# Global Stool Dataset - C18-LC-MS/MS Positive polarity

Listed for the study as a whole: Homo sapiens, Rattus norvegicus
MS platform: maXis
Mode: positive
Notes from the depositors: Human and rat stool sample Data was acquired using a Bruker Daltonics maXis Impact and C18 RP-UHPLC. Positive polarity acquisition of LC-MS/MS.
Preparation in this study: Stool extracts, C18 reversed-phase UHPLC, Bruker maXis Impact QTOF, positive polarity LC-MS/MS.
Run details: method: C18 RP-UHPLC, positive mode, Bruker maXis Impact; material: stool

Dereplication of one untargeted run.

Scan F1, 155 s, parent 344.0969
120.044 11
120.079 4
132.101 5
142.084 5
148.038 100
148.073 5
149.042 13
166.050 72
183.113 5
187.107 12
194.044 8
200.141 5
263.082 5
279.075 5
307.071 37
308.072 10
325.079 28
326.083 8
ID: Ion C14H18NO9+, likely [M+H]+ of C14H17NO9; structure open. (p = 0.95).
Fragment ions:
m/z 120.044 C7H6NO+
m/z 132.101 C6H14NO2+
m/z 148.038 C8H6NO2+ (C6H12O7 lost)
m/z 166.050 C8H8NO3+ (C6H10O6 lost)
m/z 194.044 C9H8NO4+ (C5H10O5 lost)
m/z 325.079 C14H15NO8+•

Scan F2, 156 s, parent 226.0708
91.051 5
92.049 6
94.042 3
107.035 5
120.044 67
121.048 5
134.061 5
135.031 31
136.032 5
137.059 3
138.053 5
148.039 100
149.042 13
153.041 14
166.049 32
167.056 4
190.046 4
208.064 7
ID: Ion C10H12NO5+, likely [M+H]+ of C10H11NO5; structure open. (p = 0.96).
Chance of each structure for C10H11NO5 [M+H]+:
0.17 O=C(O)CCNc1cc(C(=O)O)ccc1O (in silico)
0.83 other
Fragment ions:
m/z 92.049 C6H6N+ (C4H6O5 lost)
m/z 120.044 C7H6NO+ (C3H6O4 lost)
m/z 135.031 C7H5NO2+•
m/z 148.039 C8H6NO2+ (C2H6O3 lost)
m/z 153.041 C7H7NO3+•
m/z 166.049 C8H8NO3+ (C2H4O2 lost)

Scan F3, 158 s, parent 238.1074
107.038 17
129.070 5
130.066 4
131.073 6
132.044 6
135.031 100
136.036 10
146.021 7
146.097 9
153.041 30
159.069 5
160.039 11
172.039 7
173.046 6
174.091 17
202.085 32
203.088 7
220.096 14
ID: Ion C12H16NO4+, likely [M+H]+ of C12H15NO4; structure open. (p = 0.96).
Fragment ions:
m/z 129.070 C10H9+ (C2H7NO4 lost)
m/z 132.044 C8H6NO+ (C4H10O3 lost)
m/z 135.031 C7H5NO2+•
m/z 153.041 C7H7NO3+•
m/z 160.039 C9H6NO2+ (C3H10O2 lost)
m/z 172.039 C10H6NO2+ (C2H10O2 lost)
m/z 174.091 C11H12NO+ (CH2O2 + H2O lost)
m/z 202.085 C12H12NO2+ (2 H2O lost)
m/z 220.096 C12H14NO3+ (H2O lost)

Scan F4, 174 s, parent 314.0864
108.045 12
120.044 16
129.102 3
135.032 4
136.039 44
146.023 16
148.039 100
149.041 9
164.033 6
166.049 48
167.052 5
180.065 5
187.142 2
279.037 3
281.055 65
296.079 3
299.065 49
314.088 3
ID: No annotation.

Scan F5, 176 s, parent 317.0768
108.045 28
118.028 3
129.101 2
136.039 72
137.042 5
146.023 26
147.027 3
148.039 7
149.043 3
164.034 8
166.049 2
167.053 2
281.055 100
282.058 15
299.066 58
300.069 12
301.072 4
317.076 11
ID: Ion C15H13N2O6+, likely [M+H]+ of C15H12N2O6; structure open. Class: Benzene and substituted derivatives. (p = 0.95).
Fragment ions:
m/z 108.045 C6H6NO+
m/z 136.039 C7H6NO2+ (C8H7NO4 lost)
m/z 148.039 C8H6NO2+ (C7H7NO4 lost)
m/z 164.034 C8H6NO3+ (C7H7NO3 lost)
m/z 281.055 C15H9N2O4+ (2 H2O lost)
m/z 299.066 C15H11N2O5+ (H2O lost)
m/z 317.076 precursor

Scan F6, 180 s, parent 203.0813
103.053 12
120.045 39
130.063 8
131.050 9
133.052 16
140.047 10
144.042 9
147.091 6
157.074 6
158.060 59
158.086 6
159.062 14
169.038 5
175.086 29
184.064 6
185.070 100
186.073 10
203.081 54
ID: Ion C11H11N2O2+, likely [M+H]+ of C11H10N2O2; structure open. (p = 0.90).
Chance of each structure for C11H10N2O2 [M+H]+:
0.22 Vasicinone, O=c1c2ccccc2nc2n1CCC2O
0.08 spiro[1H-indole-3,3'-pyrrolidine]-2,2'-dione, O=C1NCCC12C(=O)Nc1ccccc12
0.05 3-methyl-7-(methylamino)isoquinoline-5,8-dione, CNC1=CC(=O)c2cc(C)ncc2C1=O
0.65 other
Fragment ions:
m/z 103.053 C8H7+ (C3H4N2O2 lost)
m/z 120.045 C7H6NO+ (C4H5NO lost)
m/z 131.050 C9H7O+ (C2H4N2O lost)
m/z 133.052 C8H7NO+•
m/z 147.091 C9H11N2+ (C2O2 lost)
m/z 158.060 C10H8NO+ (CH3NO lost)
m/z 175.086 C10H11N2O+ (CO lost)
m/z 185.070 C11H9N2O+ (H2O lost)
m/z 203.081 precursor

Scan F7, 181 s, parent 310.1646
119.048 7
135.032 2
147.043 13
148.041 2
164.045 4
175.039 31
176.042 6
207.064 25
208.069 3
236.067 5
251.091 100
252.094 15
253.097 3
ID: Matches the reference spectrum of Sinapine. Formula C16H24NO5, ion [M]+, structure COc1cc(C=CC(=O)OCC[N+](C)(C)C)cc(OC)c1O. Class: Cinnamic acids and derivatives.
Fragment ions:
m/z 119.048 C8H7O+ (C8H17NO4 lost)
m/z 147.043 C9H7O2+ coumaroyl acylium
m/z 207.064 C11H11O4+ (piece *C(=O)C=Cc1cc(OC)c(O)c(OC)c1)
m/z 251.091 C13H15O5+ (piece *CCOC(=O)C=Cc1cc(OC)c(O)c(OC)c1)

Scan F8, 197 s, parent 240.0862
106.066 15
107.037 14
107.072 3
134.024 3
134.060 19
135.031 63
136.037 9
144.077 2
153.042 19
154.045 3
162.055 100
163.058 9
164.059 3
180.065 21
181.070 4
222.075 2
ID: Ion C11H14NO5+, likely [M+H]+ of C11H13NO5; structure open. (p = 0.98).
Fragment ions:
m/z 107.037 C6H5NO+•
m/z 134.060 C8H8NO+ (C3H6O4 lost)
m/z 135.031 C7H5NO2+•
m/z 153.042 C7H7NO3+•
m/z 162.055 C9H8NO2+ (C2H6O3 lost)
m/z 180.065 C9H10NO3+ (C2H4O2 lost)

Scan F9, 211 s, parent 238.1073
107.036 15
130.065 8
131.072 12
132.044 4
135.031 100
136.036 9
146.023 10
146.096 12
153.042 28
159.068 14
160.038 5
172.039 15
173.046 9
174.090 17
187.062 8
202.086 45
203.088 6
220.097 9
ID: Ion C12H16NO4+, likely [M+H]+ of C12H15NO4; structure open. (p = 0.96).
Fragment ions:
m/z 107.036 C6H5NO+•
m/z 130.065 C9H8N+ (C3H8O4 lost)
m/z 131.072 C9H9N+•
m/z 132.044 C8H6NO+ (C4H10O3 lost)
m/z 135.031 C7H5NO2+•
m/z 146.096 C10H12N+ (C2H4O4 lost)
m/z 153.042 C7H7NO3+•
m/z 159.068 C10H9NO+•
m/z 160.038 C9H6NO2+ (C3H10O2 lost)
m/z 172.039 C10H6NO2+ (C2H10O2 lost)
m/z 174.090 C11H12NO+ (CH2O2 + H2O lost)
m/z 202.086 C12H12NO2+ (2 H2O lost)
m/z 220.097 C12H14NO3+ (H2O lost)

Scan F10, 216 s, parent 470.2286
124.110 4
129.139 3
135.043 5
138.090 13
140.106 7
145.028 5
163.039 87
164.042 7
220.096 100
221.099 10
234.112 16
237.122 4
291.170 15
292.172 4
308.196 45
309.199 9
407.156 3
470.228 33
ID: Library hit: Di-caffeoyl-spermidine; C25H31N3O6; [M+H]+; Oc1ccc(C=CC(=O)NCCCCNCCCNC(=O)C=Cc2ccc(O)c(O)c2)cc1O.
Fragment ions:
m/z 129.139 C7H17N2+
m/z 163.039 C9H7O3+ caffeoyl acylium
m/z 220.096 C12H14NO3+ (piece *CCCNC(=O)C=Cc1ccc(O)c(O)c1)
m/z 234.112 C13H16NO3+ (piece *CCCCNC(=O)C=Cc1ccc(O)c(O)c1)
m/z 291.170 C16H23N2O3+ (C9H9NO3 lost)
m/z 308.196 C16H26N3O3+ (C9H6O3 lost)
m/z 470.228 precursor

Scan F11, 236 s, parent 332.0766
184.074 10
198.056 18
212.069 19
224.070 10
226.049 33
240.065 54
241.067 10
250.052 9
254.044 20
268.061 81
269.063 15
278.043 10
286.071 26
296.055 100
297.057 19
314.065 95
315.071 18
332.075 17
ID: Ion C16H14NO7+, likely [M+H]+ of C16H13NO7; structure open. (p = 0.90).
Fragment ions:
m/z 184.074 C12H10NO+ (C4H4O6 lost)
m/z 198.056 C12H8NO2+ (C4H6O5 lost)
m/z 212.069 C13H10NO2+ (C3H4O5 lost)
m/z 224.070 C14H10NO2+ (C2H4O5 lost)
m/z 226.049 C13H8NO3+ (C3H6O4 lost)
m/z 240.065 C14H10NO3+ (C2H4O4 lost)
m/z 254.044 C14H8NO4+ (C2H6O3 lost)
m/z 268.061 C15H10NO4+ (CH2O2 + H2O lost)
m/z 286.071 C15H12NO5+ (CH2O2 lost)
m/z 296.055 C16H10NO5+ (2 H2O lost)
m/z 314.065 C16H12NO6+ (H2O lost)
m/z 332.075 precursor

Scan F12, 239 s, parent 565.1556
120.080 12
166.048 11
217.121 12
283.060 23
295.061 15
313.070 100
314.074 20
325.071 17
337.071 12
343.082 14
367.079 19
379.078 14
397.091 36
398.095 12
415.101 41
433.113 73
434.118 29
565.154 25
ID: C26H28O14, [M+H]+: Oc1cc(O)c2c(=O)c(-c3ccc(O)cc3)coc2c1C1OC(CO)C(O)C(OC2OCC(O)C(O)C2O)C1O or an isomer (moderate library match). (Phenylpropanoids and polyketides / Isoflavonoids).
Fragment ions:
m/z 283.060 C16H11O5+
m/z 313.070 C17H13O6+
m/z 325.071 C18H13O6+
m/z 337.071 C19H13O6+
m/z 343.082 C18H15O7+
m/z 367.079 C20H15O7+ (C6H14O7 lost)
m/z 397.091 C21H17O8+ (C5H12O6 lost)
m/z 415.101 C21H19O9+ (C5H10O5 lost)
m/z 433.113 C21H21O10+ (C5H8O4 lost)
m/z 565.154 precursor

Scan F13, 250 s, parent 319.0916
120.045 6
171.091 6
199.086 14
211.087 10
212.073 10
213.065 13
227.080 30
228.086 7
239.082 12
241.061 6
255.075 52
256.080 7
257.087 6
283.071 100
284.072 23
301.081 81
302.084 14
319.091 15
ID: Ion C15H15N2O6+, likely [M+H]+ of C15H14N2O6; structure open. (p = 0.96).
Fragment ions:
m/z 120.045 C7H6NO+ (C8H9NO5 lost)
m/z 171.091 C11H11N2+ (C4H4O6 lost)
m/z 199.086 C12H11N2O+ (C3H4O5 lost)
m/z 211.087 C13H11N2O+ (C2H4O5 lost)
m/z 213.065 C12H9N2O2+ (C3H6O4 lost)
m/z 227.080 C13H11N2O2+ (C2H4O4 lost)
m/z 239.082 C14H11N2O2+ (CH4O4 lost)
m/z 241.061 C13H9N2O3+ (C2H6O3 lost)
m/z 255.075 C14H11N2O3+ (CH2O2 + H2O lost)
m/z 283.071 C15H11N2O4+ (2 H2O lost)
m/z 301.081 C15H13N2O5+ (H2O lost)
m/z 319.091 precursor

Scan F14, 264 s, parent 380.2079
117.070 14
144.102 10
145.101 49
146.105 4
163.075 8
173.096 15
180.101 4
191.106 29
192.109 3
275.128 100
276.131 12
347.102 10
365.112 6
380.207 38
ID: Ion formula C20H30NO6+; adduct and structure open. Class: Fatty Acyls. (p = 1.00).
Fragment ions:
m/z 117.070 C9H9+
m/z 144.102 C7H14NO2+
m/z 145.101 C11H13+
m/z 163.075 C10H11O2+
m/z 173.096 C12H13O+
m/z 180.101 C10H14NO2+
m/z 191.106 C12H15O2+ (C8H15NO4 lost)
m/z 275.128 C16H19O4+ (C4H11NO2 lost)
m/z 380.207 precursor

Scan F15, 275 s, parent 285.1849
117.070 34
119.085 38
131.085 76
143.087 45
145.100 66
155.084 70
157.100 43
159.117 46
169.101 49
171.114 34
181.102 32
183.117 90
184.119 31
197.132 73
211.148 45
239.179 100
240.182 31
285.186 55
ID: Ion formula C19H25O2+; adduct and structure open. (p = 0.99).
Fragment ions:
m/z 117.070 C9H9+ (C10H16O2 lost)
m/z 119.085 C9H11+ (C10H14O2 lost)
m/z 131.085 C10H11+ (C9H14O2 lost)
m/z 145.100 C11H13+ (C8H12O2 lost)
m/z 155.084 C12H11+ (C7H14O2 lost)
m/z 157.100 C12H13+ (C7H12O2 lost)
m/z 159.117 C12H15+ (C7H10O2 lost)
m/z 169.101 C13H13+ (C6H12O2 lost)
m/z 181.102 C14H13+ (C5H12O2 lost)
m/z 183.117 C14H15+ (C5H10O2 lost)
m/z 197.132 C15H17+ (C4H8O2 lost)
m/z 211.148 C16H19+ (C3H6O2 lost)
m/z 239.179 C18H23+ (CH2O2 lost)
m/z 285.186 precursor

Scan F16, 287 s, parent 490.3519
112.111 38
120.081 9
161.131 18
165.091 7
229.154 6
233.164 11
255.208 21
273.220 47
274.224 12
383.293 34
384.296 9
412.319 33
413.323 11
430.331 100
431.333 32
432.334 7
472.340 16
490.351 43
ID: Ion C29H48NO5+, likely [M+H]+ of C29H47NO5; structure open. Class: Steroids and steroid derivatives. (p = 0.92).
Chance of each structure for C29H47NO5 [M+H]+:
0.15 CC(=O)OC1CC(CO)CNC12OC1CC3C4CCC5CC(O)CCC5(C)C4CCC3(C)C1C2C (in silico)
0.03 CC(=O)OC1CCC2(C)C(CCC3C2CCC2(C)C3CC3OC4(NCC(CO)CC4O)C(C)C32)C1 (in silico)
0.82 other
Fragment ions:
m/z 112.111 C7H14N+
m/z 120.081 C8H10N+
m/z 161.131 C12H17+
m/z 165.091 C10H13O2+
m/z 273.220 C19H29O+
m/z 383.293 C26H39O2+ (C3H9NO3 lost)
m/z 412.319 C27H42NO2+ (C2H6O3 lost)
m/z 430.331 C27H44NO3+ (C2H4O2 lost)
m/z 472.340 C29H46NO4+ (H2O lost)
m/z 490.351 precursor

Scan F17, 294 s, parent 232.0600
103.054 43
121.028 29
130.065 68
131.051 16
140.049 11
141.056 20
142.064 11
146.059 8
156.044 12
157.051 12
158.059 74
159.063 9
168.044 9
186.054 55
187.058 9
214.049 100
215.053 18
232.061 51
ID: Ion C12H10NO4+, likely [M+H]+ of C12H9NO4; structure open. (p = 0.92).
Fragment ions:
m/z 103.054 C8H7+ (C4H3NO4 lost)
m/z 121.028 C7H5O2+ (C5H5NO2 lost)
m/z 130.065 C9H8N+ (C3H2O4 lost)
m/z 140.049 C10H6N+ (C2H4O4 lost)
m/z 141.056 C10H7N+•
m/z 142.064 C10H8N+ (C2H2O4 lost)
m/z 156.044 C10H6NO+ (C2H4O3 lost)
m/z 157.051 C10H7NO+•
m/z 158.059 C10H8NO+ (C2H2O3 lost)
m/z 168.044 C11H6NO+ (CH2O2 + H2O lost)
m/z 186.054 C11H8NO2+ (CH2O2 lost)
m/z 214.049 C12H8NO3+ (H2O lost)
m/z 232.061 precursor

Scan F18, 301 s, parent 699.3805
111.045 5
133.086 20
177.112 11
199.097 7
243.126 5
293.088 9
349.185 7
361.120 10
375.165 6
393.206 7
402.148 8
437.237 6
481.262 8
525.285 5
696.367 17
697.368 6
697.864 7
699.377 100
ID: No confident match or formula.

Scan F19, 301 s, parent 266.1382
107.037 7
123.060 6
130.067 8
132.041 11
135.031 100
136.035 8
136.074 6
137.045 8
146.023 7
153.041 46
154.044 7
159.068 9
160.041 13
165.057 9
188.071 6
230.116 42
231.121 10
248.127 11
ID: Ion formula C14H20NO4+; adduct and structure open. Class: Benzene and substituted derivatives. (p = 0.99).
Fragment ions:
m/z 135.031 C7H5NO2+•
m/z 136.074 C8H10NO+ (C6H10O3 lost)
m/z 153.041 C7H7NO3+•
m/z 188.071 C11H10NO2+ (C3H10O2 lost)
m/z 230.116 C14H16NO2+ (2 H2O lost)
m/z 248.127 C14H18NO3+ (H2O lost)

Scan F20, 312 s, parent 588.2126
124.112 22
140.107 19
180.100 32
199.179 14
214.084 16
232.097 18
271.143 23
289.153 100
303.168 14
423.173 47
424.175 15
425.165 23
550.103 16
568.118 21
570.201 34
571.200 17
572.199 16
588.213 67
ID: Formula C33H26FN7O3 ([M+H]+), rings plus double bonds: 24. No structure assigned.
Fragment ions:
m/z 124.112 C8H14N+
m/z 140.107 C8H14NO+
m/z 271.143 C16H19N2O2+
m/z 570.201 C33H25FN7O2+ (H2O lost)
m/z 572.199 C33H25FN6O3+•
m/z 588.213 precursor

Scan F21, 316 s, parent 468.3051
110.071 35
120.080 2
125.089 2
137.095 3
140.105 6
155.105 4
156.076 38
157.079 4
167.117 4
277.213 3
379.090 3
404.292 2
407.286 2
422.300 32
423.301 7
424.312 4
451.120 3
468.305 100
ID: Ion C24H42N3O6+, likely [M+H]+ of C24H41N3O6; structure open. (p = 0.91).
Fragment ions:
m/z 110.071 C5H8N3+
m/z 120.080 C8H10N+
m/z 137.095 C9H13O+
m/z 156.076 C6H10N3O2+
m/z 167.117 C9H15N2O+
m/z 404.292 C23H38N3O3+ (CH2O2 + H2O lost)
m/z 422.300 C23H40N3O4+ (CH2O2 lost)
m/z 468.305 precursor

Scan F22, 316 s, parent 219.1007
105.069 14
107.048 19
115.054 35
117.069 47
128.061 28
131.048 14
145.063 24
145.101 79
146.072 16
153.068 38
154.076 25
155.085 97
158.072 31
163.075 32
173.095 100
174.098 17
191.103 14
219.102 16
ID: Ion C13H15O3+, likely [M+H]+ of C13H14O3; structure open. (p = 0.99).
Chance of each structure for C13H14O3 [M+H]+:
0.13 2-(2-methyl-3-oxo-1,2-dihydroinden-5-yl)propanoic acid, CC1Cc2ccc(C(C)C(=O)O)cc2C1=O
0.87 other
Fragment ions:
m/z 105.069 C8H9+ (C5H6O3 lost)
m/z 107.048 C7H7O+ (C6H8O2 lost)
m/z 115.054 C9H7+ (C4H8O3 lost)
m/z 117.069 C9H9+ (C4H6O3 lost)
m/z 128.061 C10H8+•
m/z 131.048 C9H7O+ (C4H8O2 lost)
m/z 145.101 C11H13+ (C2H2O3 lost)
m/z 146.072 C10H10O+•
m/z 154.076 C12H10+•
m/z 155.085 C12H11+ (CH2O2 + H2O lost)
m/z 158.072 C11H10O+•
m/z 163.075 C10H11O2+ (C3H4O lost)
m/z 173.095 C12H13O+ (CH2O2 lost)
m/z 219.102 precursor

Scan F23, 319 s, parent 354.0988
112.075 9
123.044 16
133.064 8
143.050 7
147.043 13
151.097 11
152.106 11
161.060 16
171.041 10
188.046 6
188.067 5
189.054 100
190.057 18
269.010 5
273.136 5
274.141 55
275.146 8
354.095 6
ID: Ion C16H20NO6S+, likely [M+H]+ of C16H19NO6S; structure open. (p = 0.97).
Chance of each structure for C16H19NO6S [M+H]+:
0.08 O=C(C=CC=Cc1ccc(O)c(OS(=O)(=O)O)c1)N1CCCCC1 (in silico)
0.07 O=C(C=CC=Cc1ccc(OS(=O)(=O)O)c(O)c1)N1CCCCC1 (in silico)
0.85 other
Fragment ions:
m/z 112.075 C6H10NO+
m/z 123.044 C7H7O2+
m/z 133.064 C9H9O+
m/z 147.043 C9H7O2+
m/z 152.106 C9H14NO+
m/z 161.060 C10H9O2+ (C6H11NO4S lost)
m/z 189.054 C11H9O3+ (C5H11NO3S lost)
m/z 269.010 C11H9O6S+ (C5H11N lost)

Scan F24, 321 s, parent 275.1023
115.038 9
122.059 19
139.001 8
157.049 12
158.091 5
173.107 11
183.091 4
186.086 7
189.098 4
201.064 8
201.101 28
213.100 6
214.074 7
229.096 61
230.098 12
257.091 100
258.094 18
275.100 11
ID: Ion C14H15N2O4+, likely [M+H]+ of C14H14N2O4; structure open. Class: Pyridines and derivatives. (p = 0.94).
Fragment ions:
m/z 115.038 C5H7O3+ (C9H8N2O lost)
m/z 122.059 C7H8NO+ (C7H7NO3 lost)
m/z 157.049 C7H9O4+ (C7H6N2 lost)
m/z 173.107 C11H13N2+ (C3H2O4 lost)
m/z 201.064 C11H9N2O2+ (C3H6O2 lost)
m/z 201.101 C12H13N2O+ (C2H2O3 lost)
m/z 229.096 C13H13N2O2+ (CH2O2 lost)
m/z 257.091 C14H13N2O3+ (H2O lost)
m/z 275.100 precursor

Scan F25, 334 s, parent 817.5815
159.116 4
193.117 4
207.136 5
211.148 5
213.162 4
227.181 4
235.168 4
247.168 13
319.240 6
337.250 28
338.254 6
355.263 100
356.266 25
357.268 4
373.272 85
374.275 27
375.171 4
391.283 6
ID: Ion formula C48H81O10+; adduct and structure open. Class: Steroids and steroid derivatives. (p = 1.00).
Chance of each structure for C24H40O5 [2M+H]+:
0.30 cholic acid, CC(CCC(=O)O)C1CCC2C3C(O)CC4CC(O)CCC4(C)C3CC(O)C12C
0.70 other
Fragment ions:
m/z 159.116 C12H15+
m/z 211.148 C16H19+
m/z 247.168 C16H23O2+
m/z 319.240 C24H31+
m/z 337.250 C24H33O+
m/z 355.263 C24H35O2+
m/z 373.272 C24H37O3+
m/z 391.283 C24H39O4+

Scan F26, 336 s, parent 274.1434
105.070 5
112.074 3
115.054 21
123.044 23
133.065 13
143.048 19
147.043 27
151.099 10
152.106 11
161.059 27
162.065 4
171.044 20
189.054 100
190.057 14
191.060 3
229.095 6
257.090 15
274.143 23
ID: Ion formula C16H20NO3+; adduct and structure open. (p = 1.00).
Fragment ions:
m/z 105.070 C8H9+ (C8H11NO3 lost)
m/z 115.054 C9H7+ (C7H13NO3 lost)
m/z 123.044 C7H7O2+ (C9H13NO lost)
m/z 133.065 C9H9O+ (C7H11NO2 lost)
m/z 143.048 C10H7O+ (C6H13NO2 lost)
m/z 147.043 C9H7O2+ (C7H13NO lost)
m/z 152.106 C9H14NO+ (C7H6O2 lost)
m/z 161.059 C10H9O2+ (C6H11NO lost)
m/z 171.044 C11H7O2+ (C5H13NO lost)
m/z 189.054 C11H9O3+ (C5H11N lost)
m/z 274.143 precursor

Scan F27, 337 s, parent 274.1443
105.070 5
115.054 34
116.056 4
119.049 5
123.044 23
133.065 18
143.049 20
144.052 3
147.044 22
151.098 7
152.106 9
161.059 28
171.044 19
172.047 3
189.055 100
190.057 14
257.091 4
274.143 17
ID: Ion formula C16H20NO3+; adduct and structure open. (p = 1.00).
Fragment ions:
m/z 105.070 C8H9+ (C8H11NO3 lost)
m/z 115.054 C9H7+ (C7H13NO3 lost)
m/z 119.049 C8H7O+ (C8H13NO2 lost)
m/z 123.044 C7H7O2+ (C9H13NO lost)
m/z 133.065 C9H9O+ (C7H11NO2 lost)
m/z 143.049 C10H7O+ (C6H13NO2 lost)
m/z 147.044 C9H7O2+ (C7H13NO lost)
m/z 152.106 C9H14NO+ (C7H6O2 lost)
m/z 161.059 C10H9O2+ (C6H11NO lost)
m/z 171.044 C11H7O2+ (C5H13NO lost)
m/z 189.055 C11H9O3+ (C5H11N lost)
m/z 274.143 precursor

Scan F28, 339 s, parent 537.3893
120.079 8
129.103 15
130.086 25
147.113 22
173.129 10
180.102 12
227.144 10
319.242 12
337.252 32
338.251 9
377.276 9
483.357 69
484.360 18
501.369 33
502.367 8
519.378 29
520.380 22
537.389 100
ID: Ion C30H53N2O6+, likely [M+H]+ of C30H52N2O6; structure open. (p = 0.95).
Chance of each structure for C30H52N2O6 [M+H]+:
0.30 Lys-CA, CC(CCC(=O)NC(CCCCN)C(=O)O)C1CCC2C3C(O)CC4CC(O)CCC4(C)C3CC(O)C12C
0.05 CC(CCC(=O)NC(CCCCN)C(=O)O)C1CCC2C3CC(O)C4CC(O)CCC4(C)C3CC(O)C12C (in silico)
0.65 other
Fragment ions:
m/z 130.086 C6H12NO2+
m/z 147.113 C6H15N2O2+
m/z 173.129 C8H17N2O2+
m/z 180.102 C10H14NO2+
m/z 227.144 C16H19O+
m/z 338.251 C16H36NO6+ (C14H17N lost)
m/z 483.357 C30H47N2O3+ (3 H2O lost)
m/z 501.369 C30H49N2O4+ (2 H2O lost)
m/z 519.378 C30H51N2O5+ (H2O lost)
m/z 537.389 precursor

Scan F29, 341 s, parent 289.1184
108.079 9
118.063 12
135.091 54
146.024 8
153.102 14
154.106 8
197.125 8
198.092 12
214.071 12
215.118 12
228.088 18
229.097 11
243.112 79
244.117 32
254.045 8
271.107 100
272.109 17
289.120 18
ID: Ion C15H17N2O4+, likely [M+H]+ of C15H16N2O4; structure open. Class: Organooxygen compounds. (p = 0.96).
Fragment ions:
m/z 135.091 C8H11N2+ (C7H6O4 lost)
m/z 153.102 C8H13N2O+ (C7H4O3 lost)
m/z 215.118 C13H15N2O+ (C2H2O3 lost)
m/z 228.088 C13H12N2O2+•
m/z 229.097 C13H13N2O2+ (C2H4O2 lost)
m/z 243.112 C14H15N2O2+ (CH2O2 lost)
m/z 271.107 C15H15N2O3+ (H2O lost)
m/z 289.120 precursor
